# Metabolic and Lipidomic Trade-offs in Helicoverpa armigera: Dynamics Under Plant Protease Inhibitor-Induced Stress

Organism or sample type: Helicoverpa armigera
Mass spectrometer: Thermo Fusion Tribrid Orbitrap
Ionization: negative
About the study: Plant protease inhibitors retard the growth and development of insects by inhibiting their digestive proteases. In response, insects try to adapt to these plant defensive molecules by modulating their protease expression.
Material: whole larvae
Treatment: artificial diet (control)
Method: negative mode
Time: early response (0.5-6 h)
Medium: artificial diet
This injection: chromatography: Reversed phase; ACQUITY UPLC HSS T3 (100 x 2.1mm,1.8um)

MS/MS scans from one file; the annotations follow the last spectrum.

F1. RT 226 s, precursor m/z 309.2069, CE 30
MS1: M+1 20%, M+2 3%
**abundant (>30%)** 83.0500 [C5H7O-], 104.9537, 112.0305, 139.1126 [C9H15O- (loss of C9H14O3)], 152.0844 [C9H12O2-•], 157.1004, 171.1030 [C9H15O3- (loss of C9H14O)], 209.1549 [C13H21O2- (loss of C5H8O2)], 247.2058 [C17H27O- (loss of CH2O3)], 291.1977 [C18H27O3- (loss of H2O)]
F2. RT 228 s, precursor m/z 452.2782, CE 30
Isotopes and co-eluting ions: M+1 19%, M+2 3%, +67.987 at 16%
**abundant (>30%)** 255.2327 [C16H31O2- (loss of C5H12NO5P)]
**low abundance (<10%)** 196.0376 [C5H11NO5P-], 310.7166, 406.3221, 434.8352
F3. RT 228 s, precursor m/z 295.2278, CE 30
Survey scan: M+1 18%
**abundant (>30%)** 277.2167 [C18H29O2- (loss of H2O)], 295.2276 [precursor]
**less abundant (10-30%)** 130.9831, 141.1278 [C9H17O- (loss of C9H14O2)], 158.9778, 171.1022 [C9H15O3- (loss of C9H16)], 195.1386 [C12H19O2- (loss of C6H12O)], 249.2219 [C17H29O- (loss of CH2O2)]
**low abundance (<10%)** 120.0030, 155.1440 [C10H19O- (loss of C8H12O2)]
F4. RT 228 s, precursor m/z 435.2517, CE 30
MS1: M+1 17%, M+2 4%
**abundant (>30%)** 152.9955 [C3H6O5P-]
**less abundant (10-30%)** 78.9587 [O3P-]
**low abundance (<10%)** 83.9897, 213.7495, 386.2556, 400.8444, 423.7546
F5. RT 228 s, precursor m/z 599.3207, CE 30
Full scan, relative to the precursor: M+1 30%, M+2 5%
**abundant (>30%)** 152.9956 [C3H6O5P-], 241.0113 [C6H10O8P-], 283.2640 [C18H35O2-], 315.0490, 599.3193 [precursor]
**low abundance (<10%)** 95.9464, 253.9270
F6. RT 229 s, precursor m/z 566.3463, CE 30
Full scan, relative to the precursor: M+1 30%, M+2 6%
**abundant (>30%)** 281.2484 [C18H33O2-]
**less abundant (10-30%)** 506.3247 [C25H49NO7P- (loss of C2H4O2)]
**low abundance (<10%)** 224.0691 [C7H15NO5P-], 242.0797
F7. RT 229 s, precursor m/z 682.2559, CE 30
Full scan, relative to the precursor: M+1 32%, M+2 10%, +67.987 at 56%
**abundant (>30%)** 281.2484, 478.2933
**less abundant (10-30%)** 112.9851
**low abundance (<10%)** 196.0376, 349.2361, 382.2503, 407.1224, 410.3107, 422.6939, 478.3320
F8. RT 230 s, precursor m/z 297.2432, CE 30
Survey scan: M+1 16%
**abundant (>30%)** 297.2434 [precursor]
**less abundant (10-30%)** 279.2325 [C18H31O2- (loss of H2O)]
**low abundance (<10%)** 97.8671, 148.9599, 155.1074 [C9H15O2- (loss of C9H18O)], 171.1020 [C9H15O3- (loss of C9H18)], 202.2121, 268.9096, 295.2282
F9. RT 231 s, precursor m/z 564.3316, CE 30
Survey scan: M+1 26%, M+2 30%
**abundant (>30%)** 279.2326 [C18H31O2-]
**low abundance (<10%)** 107.0695, 168.0429, 174.1752, 242.0800, 281.2473, 282.2513, 283.8809, 288.2158, 504.3070 [C25H47NO7P- (loss of C2H4O2)]
F10. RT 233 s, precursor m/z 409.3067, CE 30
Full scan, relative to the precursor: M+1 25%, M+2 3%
**abundant (>30%)** 127.0511 [C5H7N2O2-], 145.0616 [C5H9N2O3-], 347.3063 [C22H39N2O- (loss of CH2O3)], 409.3068 [precursor]
**less abundant (10-30%)** 128.0350 [C5H6NO3-], 280.2645 [C18H34NO- (loss of C5H7NO3)]
**low abundance (<10%)** 101.0718 [C4H9N2O-], 109.0407 [C5H5N2O-], 365.3168 [C22H41N2O2- (loss of CO2)], 391.2958 [C23H39N2O3- (loss of H2O)]
F11. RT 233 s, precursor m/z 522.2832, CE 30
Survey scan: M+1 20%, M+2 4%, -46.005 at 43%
**abundant (>30%)** 152.9956 [C3H6O5P-]
**less abundant (10-30%)** 435.2512 [C21H40O7P- (loss of C3H5NO2)]
**low abundance (<10%)** 78.9586, 80.9791, 112.9852, 171.0062 [C3H8O6P-], 186.8027, 259.8489, 277.9069, 412.2800
F12. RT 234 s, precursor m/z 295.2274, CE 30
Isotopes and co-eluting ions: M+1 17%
**abundant (>30%)** 295.2276 [precursor]
**less abundant (10-30%)** 141.1281 [C9H17O- (loss of C9H14O2)], 155.1437 [C10H19O- (loss of C8H12O2)], 158.9781, 195.1386 [C12H19O2- (loss of C6H12O)], 249.2223 [C17H29O- (loss of CH2O2)], 277.2169 [C18H29O2- (loss of H2O)]
**low abundance (<10%)** 130.9833, 171.1026 [C9H15O3- (loss of C9H16)], 193.1958 [C14H25- (loss of C4H6O3)]
F13. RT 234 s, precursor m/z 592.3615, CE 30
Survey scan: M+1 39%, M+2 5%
**abundant (>30%)** 307.2640 [C20H35O2-]
**low abundance (<10%)** 242.0790 [C7H17NO6P-], 406.9798, 532.3412 [C27H51NO7P- (loss of C2H4O2)], 547.2162
F14. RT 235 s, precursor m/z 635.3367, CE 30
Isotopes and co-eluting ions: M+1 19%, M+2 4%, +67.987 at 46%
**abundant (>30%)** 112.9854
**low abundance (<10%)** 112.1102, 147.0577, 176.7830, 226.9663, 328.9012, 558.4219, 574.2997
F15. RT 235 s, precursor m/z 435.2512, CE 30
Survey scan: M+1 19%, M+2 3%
**abundant (>30%)** 152.9955 [C3H6O5P-]
**low abundance (<10%)** 78.9587 [O3P-], 89.9775, 94.0933, 139.8960, 272.1129, 281.2482, 299.2607 [C18H35O3- (loss of C3H5O4P)], 406.9538
F16. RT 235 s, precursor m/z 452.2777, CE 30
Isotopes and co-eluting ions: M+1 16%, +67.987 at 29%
**abundant (>30%)** 255.2328 [C16H31O2- (loss of C5H12NO5P)]
**less abundant (10-30%)** 148.8357
**low abundance (<10%)** 196.0374 [C5H11NO5P-], 294.1193, 308.8565, 341.9726, 415.9262
F17. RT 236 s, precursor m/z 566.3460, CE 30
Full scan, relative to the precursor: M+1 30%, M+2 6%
**abundant (>30%)** 281.2484 [C18H33O2-]
**less abundant (10-30%)** 506.3246 [C25H49NO7P- (loss of C2H4O2)]
**low abundance (<10%)** 224.0691, 242.0796
F18. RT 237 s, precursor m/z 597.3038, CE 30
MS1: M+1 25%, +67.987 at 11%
**abundant (>30%)** 152.9957 [C3H6O5P-], 281.2484 [C18H33O2-], 485.2820, 597.3027 [precursor]
**less abundant (10-30%)** 126.9118, 207.0403, 241.0114 [C6H10O8P-], 249.0520 [C9H14O6P-], 315.0482 [C9H16O10P-], 474.5114
F19. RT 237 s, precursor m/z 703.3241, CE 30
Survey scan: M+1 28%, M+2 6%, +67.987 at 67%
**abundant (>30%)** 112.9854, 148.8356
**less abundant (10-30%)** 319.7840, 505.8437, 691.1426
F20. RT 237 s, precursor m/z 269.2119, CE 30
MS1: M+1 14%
**abundant (>30%)** 223.2064 [C15H27O- (loss of CH2O2)], 269.2119 [precursor]
**low abundance (<10%)** 109.0383, 124.9488, 126.9044, 196.0356, 251.2016 [C16H27O2- (loss of H2O)]

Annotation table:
F1 (309.2069): The ion is C18H29O4-.
F2 (452.2782): Lipid: LPE 16:0 (C21H44NO7P, [M-H]-).
F3 (295.2278): The ion is C18H31O3-. Class: Fatty Acyls. Estimated probability 0.96.
F4 (435.2517): The ion is C21H40O7P-. Class: Glycerophospholipids. Possibly formed in the source.
F5 (599.3207): Lipid: LPI 18:0 (C27H53O12P, [M-H]-).
F6 (566.3463): Likely formula C26H52NO7P ([M+HCOO]-, ion C27H53NO9P-). Class: Glycerophospholipids.
F7 (682.2559): Not annotated.
F8 (297.2432): The ion is C18H33O3-. Class: Fatty Acyls.
F9 (564.3316): LPC 18:2, C26H50NO7P, [M+HCOO]-; lysophosphatidylcholine by its class-specific fragments.
F10 (409.3067): The ion is C23H41N2O4-. Class: Carboxylic acids and derivatives.
F11 (522.2832): The ion is C24H45NO9P-. Class: Glycerophospholipids.
F12 (295.2274): The ion is C18H31O3-. Class: Fatty Acyls. Estimated probability 1.00.
F13 (592.3615): [M+HCOO]- of LPC 20:2, C28H54NO7P (rule-based lipid annotation).
F14 (635.3367): No annotation.
F15 (435.2512): The ion is C21H40O7P-. Class: Glycerophospholipids. Possibly formed in the source.
F16 (452.2777): [M-H]- of LPE 16:0, C21H44NO7P (rule-based lipid annotation). Branching and the place of the chain on the backbone are not determined.
F17 (566.3460): Likely formula C26H52NO7P ([M+HCOO]-, ion C27H53NO9P-). Class: Glycerophospholipids. Estimated probability 0.99.
F18 (597.3038): Fragments are those of a lysophosphatidylinositol. Mass fits LPI 18:1, C27H51O12P, as [M-H]-.
F19 (703.3241): No confident match or formula.
F20 (269.2119): The ion is C16H29O3-.
